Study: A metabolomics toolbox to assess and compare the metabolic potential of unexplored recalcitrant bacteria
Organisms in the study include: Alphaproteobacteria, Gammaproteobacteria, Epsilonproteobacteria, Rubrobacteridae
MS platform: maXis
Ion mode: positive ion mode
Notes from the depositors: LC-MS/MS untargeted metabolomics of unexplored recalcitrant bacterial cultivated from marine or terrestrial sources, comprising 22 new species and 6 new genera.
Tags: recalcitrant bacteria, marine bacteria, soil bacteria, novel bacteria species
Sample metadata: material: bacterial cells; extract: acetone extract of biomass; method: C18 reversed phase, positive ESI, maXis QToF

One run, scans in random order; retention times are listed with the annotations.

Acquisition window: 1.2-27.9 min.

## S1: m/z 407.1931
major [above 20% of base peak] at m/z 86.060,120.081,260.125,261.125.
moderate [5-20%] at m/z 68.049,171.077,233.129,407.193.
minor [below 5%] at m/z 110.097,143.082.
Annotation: Assigned ions: 260.125 C10H18N3O5+, 86.060 C4H8NO+. C19H27N4O6+; most likely C19H26N4O6 as [M+H]+. No structure assigned. Likely class: Carboxylic acids and derivatives. (p = 0.99). Retention 6.6 min.
Structure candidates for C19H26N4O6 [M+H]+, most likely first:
- CC(NC(=O)CNC(=O)C1CC(O)CN1C(=O)C(N)Cc1ccccc1)C(=O)O (in silico), p=0.20
- other, p=0.80

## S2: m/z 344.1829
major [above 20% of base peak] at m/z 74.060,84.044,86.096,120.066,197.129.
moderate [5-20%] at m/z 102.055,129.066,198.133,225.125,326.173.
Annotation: Fragments: 197.129 C10H17N2O2+, 120.066 C4H10NO3+, 86.096 C5H12N+, 84.044 C4H6NO+. Ion formula C15H26N3O6+; adduct and structure open. (p = 1.00). Retention 6.7 min.

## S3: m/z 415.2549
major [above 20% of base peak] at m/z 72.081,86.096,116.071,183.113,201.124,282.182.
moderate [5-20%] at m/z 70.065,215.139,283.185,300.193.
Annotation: Assigned ions: 282.182 C14H24N3O3+, 72.081 C4H10N+. C19H35N4O6+; most likely C19H34N4O6 as [M+H]+. No structure assigned. Likely class: Polypeptides. (p = 1.00). Retention 7.1 min.
Structure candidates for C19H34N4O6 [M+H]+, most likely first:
- CCC(C)C(N)C(=O)NC(CO)C(=O)NC(C(=O)N1CCCC1C(=O)O)C(C)C (in silico), p=0.16
- other, p=0.84

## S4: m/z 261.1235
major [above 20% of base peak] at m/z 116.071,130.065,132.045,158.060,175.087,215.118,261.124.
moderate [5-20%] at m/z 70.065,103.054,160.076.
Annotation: Fragment formulas: 175.087 C10H11N2O+, 158.060 C10H8NO+, 130.065 C9H8N+, 116.071 C5H10NO2+. C14H17N2O3+; most likely C14H16N2O3 as [M+H]+. No structure assigned. (p = 0.92). Retention 6.8 min.
Structure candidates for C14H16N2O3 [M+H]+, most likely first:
- CC1(C)NC(C(=O)O)CC12C(=O)Nc1ccccc12 (in silico), p=0.14
- other, p=0.86

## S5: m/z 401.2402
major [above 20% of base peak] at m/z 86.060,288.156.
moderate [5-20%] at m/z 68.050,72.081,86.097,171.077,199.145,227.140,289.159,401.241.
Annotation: Main product ions: 288.156 C12H22N3O5+, 227.140 C11H19N2O3+, 199.145 C10H19N2O2+, 171.077 C7H11N2O3+, 86.097 C5H12N+, 86.060 C4H8NO+. C18H33N4O6+; most likely C18H32N4O6 as [M+H]+. No structure assigned. Likely class: Carboxylic acids and derivatives. (p = 0.98). Retention 7.1 min.

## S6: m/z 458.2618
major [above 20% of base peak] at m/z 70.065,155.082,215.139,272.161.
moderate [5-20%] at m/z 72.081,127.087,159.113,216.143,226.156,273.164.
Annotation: Main product ions: 272.161 C12H22N3O4+, 215.139 C10H19N2O3+, 155.082 C7H11N2O2+, 70.065 C4H8N+. C20H36N5O7+; most likely C20H35N5O7 as [M+H]+. No structure assigned. Likely class: Polypeptides. (p = 0.99). Retention 7.1 min.
Structure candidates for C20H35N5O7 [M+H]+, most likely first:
- CC(C)C(NC(=O)C1CCCN1C(=O)CNC(=O)C(NC(=O)C(N)CO)C(C)C)C(=O)O (in silico), p=0.17
- other, p=0.83

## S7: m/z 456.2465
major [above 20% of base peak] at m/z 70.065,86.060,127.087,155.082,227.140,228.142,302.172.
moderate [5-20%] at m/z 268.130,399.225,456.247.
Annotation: Fragment formulas: 155.082 C7H11N2O2+, 70.065 C4H8N+. C20H34N5O7+; most likely C20H33N5O7 as [M+H]+. No structure assigned. Likely class: Polypeptides. (p = 0.91). Retention 7.0 min.
Structure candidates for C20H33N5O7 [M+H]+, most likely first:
- CC(C)CC(NC(=O)CNC(=O)C1CC(O)CN1C(=O)C1CCCN1C(=O)CN)C(=O)O (in silico), p=0.09
- CCC(C)C(NC(=O)CNC(=O)C1CC(O)CN1C(=O)C1CCCN1C(=O)CN)C(=O)O (in silico), p=0.04
- other, p=0.87

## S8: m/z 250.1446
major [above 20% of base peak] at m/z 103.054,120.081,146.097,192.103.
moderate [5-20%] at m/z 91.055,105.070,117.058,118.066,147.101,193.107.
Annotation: Fragments: 192.103 C11H14NO2+, 146.097 C10H12N+, 120.081 C8H10N+, 103.054 C8H7+. Ion formula C14H20NO3+; adduct and structure open. Likely class: Carboxylic acids and derivatives. (p = 1.00). Retention 6.7 min.

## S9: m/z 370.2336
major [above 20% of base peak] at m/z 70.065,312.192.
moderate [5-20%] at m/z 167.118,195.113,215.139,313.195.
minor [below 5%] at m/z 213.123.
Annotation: Assigned ions: 312.192 C15H26N3O4+, 70.065 C4H8N+. C18H32N3O5+; most likely C18H31N3O5 as [M+H]+. No structure assigned. Likely class: Carboxylic acids and derivatives. (p = 0.93). Retention 6.8 min.
Structure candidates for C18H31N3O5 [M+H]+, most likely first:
- CC(=O)CC(C)(C)NCC(=O)N1CCCC1C(=O)NC(C(=O)O)C(C)C (in silico), p=0.18
- other, p=0.82

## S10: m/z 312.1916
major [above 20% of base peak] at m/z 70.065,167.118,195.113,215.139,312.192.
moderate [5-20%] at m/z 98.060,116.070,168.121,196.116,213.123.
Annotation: Assigned ions: 167.118 C9H15N2O+, 70.065 C4H8N+. C15H26N3O4+; most likely C15H25N3O4 as [M+H]+. No structure assigned. (p = 0.99). Retention 6.8 min.
Structure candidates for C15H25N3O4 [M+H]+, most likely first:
- Pro-Pro-Val, CC(C)C(NC(=O)C1CCCN1C(=O)C1CCCN1)C(=O)O, p=0.43
- other, p=0.57

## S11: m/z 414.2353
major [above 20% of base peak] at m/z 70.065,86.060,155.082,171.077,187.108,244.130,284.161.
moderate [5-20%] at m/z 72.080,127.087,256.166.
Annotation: Fragment formulas: 284.161 C13H22N3O4+, 244.130 C10H18N3O4+, 187.108 C8H15N2O3+, 171.077 C7H11N2O3+, 155.082 C7H11N2O2+, 70.065 C4H8N+. C18H32N5O6+; most likely C18H31N5O6 as [M+H]+. No structure assigned. Likely class: Polypeptides. (p = 0.94). Retention 6.4 min.

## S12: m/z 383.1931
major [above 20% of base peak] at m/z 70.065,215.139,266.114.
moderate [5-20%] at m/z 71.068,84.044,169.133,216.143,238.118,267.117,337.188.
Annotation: Main product ions: 215.139 C10H19N2O3+, 70.065 C4H8N+. C17H27N4O6+; most likely C17H26N4O6 as [M+H]+. No structure assigned. Likely class: Polypeptides. (p = 0.96). Retention 6.9 min.
Structure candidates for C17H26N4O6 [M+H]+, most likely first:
- CC(C)C(NC(=O)C1CCCN1C(=O)CNC(=O)C1CCC(=O)N1)C(=O)O (in silico), p=0.20
- other, p=0.80

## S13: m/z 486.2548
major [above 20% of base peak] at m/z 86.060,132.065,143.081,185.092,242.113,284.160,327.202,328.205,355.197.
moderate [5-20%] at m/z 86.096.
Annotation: Fragment formulas: 355.197 C16H27N4O5+, 284.160 C13H22N3O4+, 242.113 C10H16N3O4+, 143.081 C6H11N2O2+, 132.065 C5H10NO3+, 86.060 C4H8NO+. C21H36N5O8+; most likely C21H35N5O8 as [M+H]+. No structure assigned. Likely class: Carboxylic acids and derivatives. (p = 0.93). Retention 6.5 min.

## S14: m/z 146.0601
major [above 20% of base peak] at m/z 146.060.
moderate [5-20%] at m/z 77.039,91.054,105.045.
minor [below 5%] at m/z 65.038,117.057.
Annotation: Peaks explained: 91.054 C7H7+, 77.039 C6H5+, 65.038 C5H5+. Ion formula C9H8NO+; adduct and structure open. (p = 1.00). Retention 6.5 min.

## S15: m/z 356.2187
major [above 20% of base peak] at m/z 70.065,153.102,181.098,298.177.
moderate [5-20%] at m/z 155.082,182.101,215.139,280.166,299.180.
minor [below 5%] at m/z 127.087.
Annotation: Assigned ions: 298.177 C14H24N3O4+, 181.098 C9H13N2O2+, 153.102 C8H13N2O+. C17H30N3O5+; most likely C17H29N3O5 as [M+H]+. No structure assigned. Likely class: Carboxylic acids and derivatives. (p = 0.94). Retention 6.4 min.
Structure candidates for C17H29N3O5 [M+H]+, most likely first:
- CC(=O)CC(C)NCC(=O)N1CCCC1C(=O)NC(C(=O)O)C(C)C (in silico), p=0.11
- other, p=0.89

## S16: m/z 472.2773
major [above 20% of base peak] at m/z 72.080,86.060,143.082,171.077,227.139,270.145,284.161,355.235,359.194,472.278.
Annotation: Assigned ions: 270.145 C12H20N3O4+, 143.082 C6H11N2O2+, 86.060 C4H8NO+. C21H38N5O7+; most likely C21H37N5O7 as [M+H]+. No structure assigned. Likely class: Carboxylic acids and derivatives. (p = 0.91). Retention 6.9 min.

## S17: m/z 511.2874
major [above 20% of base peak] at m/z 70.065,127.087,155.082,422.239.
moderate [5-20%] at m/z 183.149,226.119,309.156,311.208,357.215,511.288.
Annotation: Assigned ions: 422.239 C20H32N5O5+, 309.156 C14H21N4O4+, 183.149 C10H19N2O+, 155.082 C7H11N2O2+, 127.087 C6H11N2O+, 70.065 C4H8N+. C23H39N6O7+; most likely C23H38N6O7 as [M+H]+. No structure assigned. Likely class: Polypeptides. (p = 0.96). Retention 7.2 min.

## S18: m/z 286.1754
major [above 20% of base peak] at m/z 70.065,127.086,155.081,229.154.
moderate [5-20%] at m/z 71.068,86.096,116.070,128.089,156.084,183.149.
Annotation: Peaks explained: 229.154 C11H21N2O3+, 155.081 C7H11N2O2+, 127.086 C6H11N2O+, 70.065 C4H8N+. Level 3: related to the [M+H]+ ion of diprotin A, CCC(C)C(N)C(=O)N1CCCC1C(=O)NC(C(=O)O)C(C)CC, with -C4H8 (-56.0626 Da). Ion C13H24N3O4+, neutral C13H23N3O4. The scaffold is a hypothesis. Retention 6.5 min.
